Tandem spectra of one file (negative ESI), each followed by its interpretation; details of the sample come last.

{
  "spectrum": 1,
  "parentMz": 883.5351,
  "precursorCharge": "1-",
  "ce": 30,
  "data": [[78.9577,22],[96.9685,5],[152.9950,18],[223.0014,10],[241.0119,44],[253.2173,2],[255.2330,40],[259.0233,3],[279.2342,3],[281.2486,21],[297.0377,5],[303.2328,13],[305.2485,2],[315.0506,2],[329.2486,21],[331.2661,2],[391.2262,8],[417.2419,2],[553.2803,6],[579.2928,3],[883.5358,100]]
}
[M-H]- of PI 38:5, C47H81O13P (rule-based lipid annotation). Only the total of carbons and double bonds is known. tR 239 s.
Annotated peaks: 152.9950: C3H6O5P- | 223.0014: C6H8O7P- | 241.0119: C6H10O8P- | 253.2173: C16H29O2- | 255.2330: C16H31O2- | 259.0233: C6H12O9P- | 281.2486: C18H33O2- | 297.0377: C9H14O9P- | 303.2328: C20H31O2- | 305.2485: C20H33O2- | 315.0506: C16H11O7- | 329.2486: C22H33O2- | 391.2262: C19H36O6P- | 417.2419: C21H38O6P- | 579.2928: C27H48O11P- | 883.5358: C47H80O13P- precursor

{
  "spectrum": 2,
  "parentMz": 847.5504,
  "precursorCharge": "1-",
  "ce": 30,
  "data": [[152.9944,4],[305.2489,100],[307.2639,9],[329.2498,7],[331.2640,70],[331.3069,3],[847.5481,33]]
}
Level 3: PG 20:3_22:4 | C48H81O10P | [M-H]-. tR 239 s.
Annotated peaks: 305.2489: C20H33O2- | 307.2639: C20H35O2- | 331.2640: C22H35O2- | 847.5481: C48H80O10P- precursor

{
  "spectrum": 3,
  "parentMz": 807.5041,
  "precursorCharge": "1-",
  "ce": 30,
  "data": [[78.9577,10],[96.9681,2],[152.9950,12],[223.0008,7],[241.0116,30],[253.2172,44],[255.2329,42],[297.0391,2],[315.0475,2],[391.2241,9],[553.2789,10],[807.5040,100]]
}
Level 3: PI 16:0_16:1 | C41H77O13P | [M-H]-. tR 240 s.
Annotated peaks: 152.9950: C3H6O5P- | 223.0008: C6H8O7P- | 241.0116: C6H10O8P- | 253.2172: C16H29O2- | 255.2329: C16H31O2- | 553.2789: C25H46O11P- | 807.5040: C41H76O13P- precursor

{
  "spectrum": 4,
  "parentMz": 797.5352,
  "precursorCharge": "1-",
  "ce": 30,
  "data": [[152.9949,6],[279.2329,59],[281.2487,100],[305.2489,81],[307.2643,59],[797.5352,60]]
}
Level 3: PG 38:4 | C44H79O10P | [M-H]-. Only the total of carbons and double bonds is known. tR 240 s.
Annotated peaks: 152.9949: C3H6O5P- | 279.2329: C18H31O2- | 281.2487: C18H33O2- | 305.2489: C20H33O2- | 307.2643: C20H35O2- | 797.5352: C44H78O10P- precursor

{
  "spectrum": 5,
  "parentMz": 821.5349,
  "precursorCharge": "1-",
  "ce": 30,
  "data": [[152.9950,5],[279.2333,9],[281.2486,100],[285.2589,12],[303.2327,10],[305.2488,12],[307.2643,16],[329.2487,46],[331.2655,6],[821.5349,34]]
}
Head-group and chain ions give phosphatidylglycerol (or its isomer BMP): PG 18:1_22:5, C46H79O10P, [M-H]-. tR 241 s.
Annotated peaks: 152.9950: C3H6O5P- | 279.2333: C18H31O2- | 281.2486: C18H33O2- | 285.2589: C21H33- | 303.2327: C20H31O2- | 305.2488: C20H33O2- | 307.2643: C20H35O2- | 329.2487: C22H33O2- | 821.5349: C46H78O10P- precursor

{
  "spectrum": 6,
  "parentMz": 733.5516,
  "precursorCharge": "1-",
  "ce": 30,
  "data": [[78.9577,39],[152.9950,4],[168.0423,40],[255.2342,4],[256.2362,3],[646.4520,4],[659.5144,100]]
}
Lipid SM 32:1;O2 (C37H75N2O6P, [M+CH3COO]-); chains and positions are not fixed. tR 242 s.
Annotated peaks: 168.0423: C4H11NO4P- | 659.5144: C36H72N2O6P- (C3H6O2 lost)

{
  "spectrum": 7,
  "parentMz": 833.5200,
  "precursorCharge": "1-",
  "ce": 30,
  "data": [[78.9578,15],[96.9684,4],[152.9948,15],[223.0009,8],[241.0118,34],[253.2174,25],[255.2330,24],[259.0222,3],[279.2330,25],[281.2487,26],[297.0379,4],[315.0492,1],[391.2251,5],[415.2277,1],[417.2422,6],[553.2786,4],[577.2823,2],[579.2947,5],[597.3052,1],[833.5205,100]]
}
phosphatidylinositol; PI 34:2; C43H79O13P; [M-H]-. Only the total of carbons and double bonds is known. tR 243 s.
Annotated peaks: 152.9948: C3H6O5P- | 223.0009: C6H8O7P- | 241.0118: C6H10O8P- | 253.2174: C16H29O2- | 255.2330: C16H31O2- | 259.0222: C6H12O9P- | 279.2330: C18H31O2- | 281.2487: C18H33O2- | 297.0379: C9H14O9P- | 391.2251: C19H36O6P- | 553.2786: C25H46O11P- | 579.2947: C27H48O11P- | 833.5205: C43H78O13P- precursor

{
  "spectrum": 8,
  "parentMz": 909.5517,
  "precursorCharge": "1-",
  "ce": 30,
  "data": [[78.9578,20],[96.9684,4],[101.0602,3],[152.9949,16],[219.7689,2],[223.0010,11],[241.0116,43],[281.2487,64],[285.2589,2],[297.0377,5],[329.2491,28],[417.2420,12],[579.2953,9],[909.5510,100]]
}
Fragments are those of a phosphatidylinositol. Mass fits PI 18:1_22:5, C49H83O13P, as [M-H]-. Chain lengths come from the fragments; sn-positions and double-bond positions are open. tR 243 s.
Annotated peaks: 101.0602: C5H9O2- | 152.9949: C3H6O5P- | 223.0010: C6H8O7P- | 241.0116: C6H10O8P- | 281.2487: C18H33O2- | 297.0377: C9H14O9P- | 329.2491: C22H33O2- | 417.2420: C21H38O6P- | 579.2953: C27H48O11P- | 909.5510: C49H82O13P- precursor

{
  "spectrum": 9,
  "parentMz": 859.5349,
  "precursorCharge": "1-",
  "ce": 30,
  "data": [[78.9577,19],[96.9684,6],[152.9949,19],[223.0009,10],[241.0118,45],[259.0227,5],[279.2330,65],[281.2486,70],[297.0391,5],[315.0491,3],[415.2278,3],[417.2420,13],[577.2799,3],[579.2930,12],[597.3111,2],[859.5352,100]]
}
phosphatidylinositol; PI 18:1_18:2; C45H81O13P; [M-H]-. Chain lengths come from the fragments; sn-positions and double-bond positions are open. tR 244 s.
Annotated peaks: 152.9949: C3H6O5P- | 223.0009: C6H8O7P- | 241.0118: C6H10O8P- | 259.0227: C6H12O9P- | 279.2330: C18H31O2- | 281.2486: C18H33O2- | 415.2278: C28H31O3- | 417.2420: C21H38O6P- | 579.2930: C27H48O11P- | 859.5352: C45H80O13P- precursor

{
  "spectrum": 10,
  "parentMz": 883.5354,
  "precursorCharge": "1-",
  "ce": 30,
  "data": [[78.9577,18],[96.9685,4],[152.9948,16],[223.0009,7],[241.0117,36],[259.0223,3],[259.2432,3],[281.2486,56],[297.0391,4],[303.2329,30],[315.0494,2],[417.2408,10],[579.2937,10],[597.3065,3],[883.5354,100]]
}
[M-H]- of PI 18:1_20:4, C47H81O13P (rule-based lipid annotation). Chain lengths come from the fragments; sn-positions and double-bond positions are open. tR 244 s.
Annotated peaks: 152.9948: C3H6O5P- | 223.0009: C6H8O7P- | 241.0117: C6H10O8P- | 259.0223: C6H12O9P- | 259.2432: C19H31- | 281.2486: C18H33O2- | 303.2329: C20H31O2- | 417.2408: C21H38O6P- | 579.2937: C27H48O11P- | 883.5354: C47H80O13P- precursor

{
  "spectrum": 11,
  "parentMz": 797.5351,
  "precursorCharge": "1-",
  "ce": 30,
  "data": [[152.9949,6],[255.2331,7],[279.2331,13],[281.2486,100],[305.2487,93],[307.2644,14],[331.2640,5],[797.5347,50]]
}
Level 3: PG 18:1_20:3 | C44H79O10P | [M-H]-. tR 245 s.
Annotated peaks: 152.9949: C3H6O5P- | 255.2331: C16H31O2- | 279.2331: C18H31O2- | 281.2486: C18H33O2- | 305.2487: C20H33O2- | 307.2644: C20H35O2- | 331.2640: C22H35O2- | 797.5347: C44H78O10P- precursor

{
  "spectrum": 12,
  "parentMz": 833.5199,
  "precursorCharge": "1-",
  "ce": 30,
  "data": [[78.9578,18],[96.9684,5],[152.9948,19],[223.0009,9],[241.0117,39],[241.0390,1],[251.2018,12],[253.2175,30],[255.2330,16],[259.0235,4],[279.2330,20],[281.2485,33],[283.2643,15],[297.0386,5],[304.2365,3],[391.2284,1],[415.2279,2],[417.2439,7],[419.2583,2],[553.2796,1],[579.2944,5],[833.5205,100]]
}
Fragments are those of a phosphatidylinositol. Mass fits PI 34:2, C43H79O13P, as [M-H]-. tR 245 s.
Annotated peaks: 223.0009: C6H8O7P- | 241.0117: C6H10O8P- | 251.2018: C16H27O2- | 253.2175: C16H29O2- | 255.2330: C16H31O2- | 279.2330: C18H31O2- | 281.2485: C18H33O2- | 283.2643: C18H35O2- | 297.0386: C9H14O9P- | 415.2279: C28H31O3- | 417.2439: C28H33O3- | 419.2583: C28H35O3- | 579.2944: C27H48O11P- | 833.5205: C43H78O13P- precursor

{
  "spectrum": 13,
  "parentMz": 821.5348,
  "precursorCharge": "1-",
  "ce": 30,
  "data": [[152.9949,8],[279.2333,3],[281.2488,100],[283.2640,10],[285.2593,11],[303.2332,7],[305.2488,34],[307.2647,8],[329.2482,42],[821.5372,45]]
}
phosphatidylglycerol (or its isomer BMP); PG 40:6; C46H79O10P; [M-H]-. tR 246 s.
Annotated peaks: 152.9949: C3H6O5P- | 281.2488: C18H33O2- | 283.2640: C18H35O2- | 285.2593: C21H33- | 303.2332: C20H31O2- | 305.2488: C20H33O2- | 307.2647: C20H35O2- | 329.2482: C22H33O2- | 821.5372: C46H78O10P- precursor

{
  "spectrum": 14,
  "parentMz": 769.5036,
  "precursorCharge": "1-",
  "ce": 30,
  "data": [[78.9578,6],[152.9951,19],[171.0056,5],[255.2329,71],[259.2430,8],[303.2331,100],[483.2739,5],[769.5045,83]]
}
[M-H]- of PG 16:0_20:4, C42H75O10P (rule-based lipid annotation). tR 246 s.
Annotated peaks: 152.9951: C3H6O5P- | 171.0056: C3H8O6P- | 255.2329: C16H31O2- | 259.2430: C19H31- | 303.2331: C20H31O2- | 483.2739: C22H44O9P- | 769.5045: C42H74O10P- precursor

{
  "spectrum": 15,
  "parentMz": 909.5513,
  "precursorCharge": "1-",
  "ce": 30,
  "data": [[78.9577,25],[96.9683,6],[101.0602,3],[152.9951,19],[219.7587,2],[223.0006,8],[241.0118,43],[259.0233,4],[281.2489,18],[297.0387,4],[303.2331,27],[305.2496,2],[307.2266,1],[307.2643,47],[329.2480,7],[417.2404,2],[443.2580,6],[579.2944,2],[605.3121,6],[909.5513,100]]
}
[M-H]- of PI 20:2_20:4, C49H83O13P (rule-based lipid annotation). Chain lengths come from the fragments; sn-positions and double-bond positions are open. tR 246 s.
Annotated peaks: 101.0602: C5H9O2- | 152.9951: C3H6O5P- | 223.0006: C6H8O7P- | 241.0118: C6H10O8P- | 259.0233: C6H12O9P- | 281.2489: C18H33O2- | 297.0387: C9H14O9P- | 303.2331: C20H31O2- | 307.2643: C20H35O2- | 329.2480: C22H33O2- | 909.5513: C49H82O13P- precursor

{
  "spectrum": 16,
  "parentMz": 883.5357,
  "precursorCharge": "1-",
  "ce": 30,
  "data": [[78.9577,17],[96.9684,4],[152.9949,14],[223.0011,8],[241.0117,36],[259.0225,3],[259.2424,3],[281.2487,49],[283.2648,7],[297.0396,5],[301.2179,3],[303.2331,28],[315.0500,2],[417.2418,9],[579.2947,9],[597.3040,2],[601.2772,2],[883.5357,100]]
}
Head-group and chain ions give phosphatidylinositol: PI 18:1_20:4, C47H81O13P, [M-H]-. tR 247 s.
Annotated peaks: 152.9949: C3H6O5P- | 223.0011: C6H8O7P- | 241.0117: C6H10O8P- | 259.0225: C6H12O9P- | 259.2424: C19H31- | 281.2487: C18H33O2- | 283.2648: C18H35O2- | 297.0396: C16H9O6- | 301.2179: C20H29O2- | 303.2331: C20H31O2- | 417.2418: C21H38O6P- | 579.2947: C27H48O11P- | 597.3040: C27H50O12P- | 883.5357: C47H80O13P- precursor

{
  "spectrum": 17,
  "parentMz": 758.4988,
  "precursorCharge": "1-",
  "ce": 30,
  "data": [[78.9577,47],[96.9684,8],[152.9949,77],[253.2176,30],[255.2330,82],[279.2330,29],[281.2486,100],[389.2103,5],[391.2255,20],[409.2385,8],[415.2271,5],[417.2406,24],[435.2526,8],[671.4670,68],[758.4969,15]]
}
Fragments are those of a phosphatidylserine. Mass fits PS 34:2, C40H74NO10P, as [M-H]-. Only the total of carbons and double bonds is known. tR 247 s.
Annotated peaks: 152.9949: C3H6O5P- | 253.2176: C16H29O2- | 255.2330: C16H31O2- | 279.2330: C18H31O2- | 281.2486: C18H33O2- | 389.2103: C19H34O6P- | 391.2255: C19H36O6P- | 409.2385: C26H33O4- | 415.2271: C28H31O3- | 417.2406: C21H38O6P- | 435.2526: C21H40O7P- | 671.4670: C37H68O8P- (C3H5NO2 lost) | 758.4969: C40H73NO10P- precursor

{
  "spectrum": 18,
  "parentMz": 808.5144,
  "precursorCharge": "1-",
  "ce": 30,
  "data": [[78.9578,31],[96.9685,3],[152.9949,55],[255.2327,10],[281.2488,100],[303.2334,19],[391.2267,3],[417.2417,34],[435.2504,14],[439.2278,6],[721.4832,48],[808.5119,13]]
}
Fragments are those of a phosphatidylserine. Mass fits PS 18:1_20:4, C44H76NO10P, as [M-H]-. Chain lengths come from the fragments; sn-positions and double-bond positions are open. tR 247 s.
Annotated peaks: 152.9949: C3H6O5P- | 255.2327: C16H31O2- | 281.2488: C18H33O2- | 303.2334: C20H31O2- | 417.2417: C21H38O6P- | 435.2504: C21H40O7P- | 439.2278: C30H31O3- | 808.5119: C44H75NO10P- precursor

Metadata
Species: Homo sapiens
MS platform: Thermo Q Exactive HF hybrid Orbitrap
Study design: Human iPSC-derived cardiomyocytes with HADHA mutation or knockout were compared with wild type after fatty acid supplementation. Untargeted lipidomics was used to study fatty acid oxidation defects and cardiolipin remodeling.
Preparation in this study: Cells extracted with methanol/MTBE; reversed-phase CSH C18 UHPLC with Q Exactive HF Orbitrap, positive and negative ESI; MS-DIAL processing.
Time: 12 days
Material: iPSC-derived cardiomyocytes
Method: reversed phase C18, negative mode
Genotype: HADHA mutant
Treatment: fatty acid supplementation
Mass range: lowmz
Title: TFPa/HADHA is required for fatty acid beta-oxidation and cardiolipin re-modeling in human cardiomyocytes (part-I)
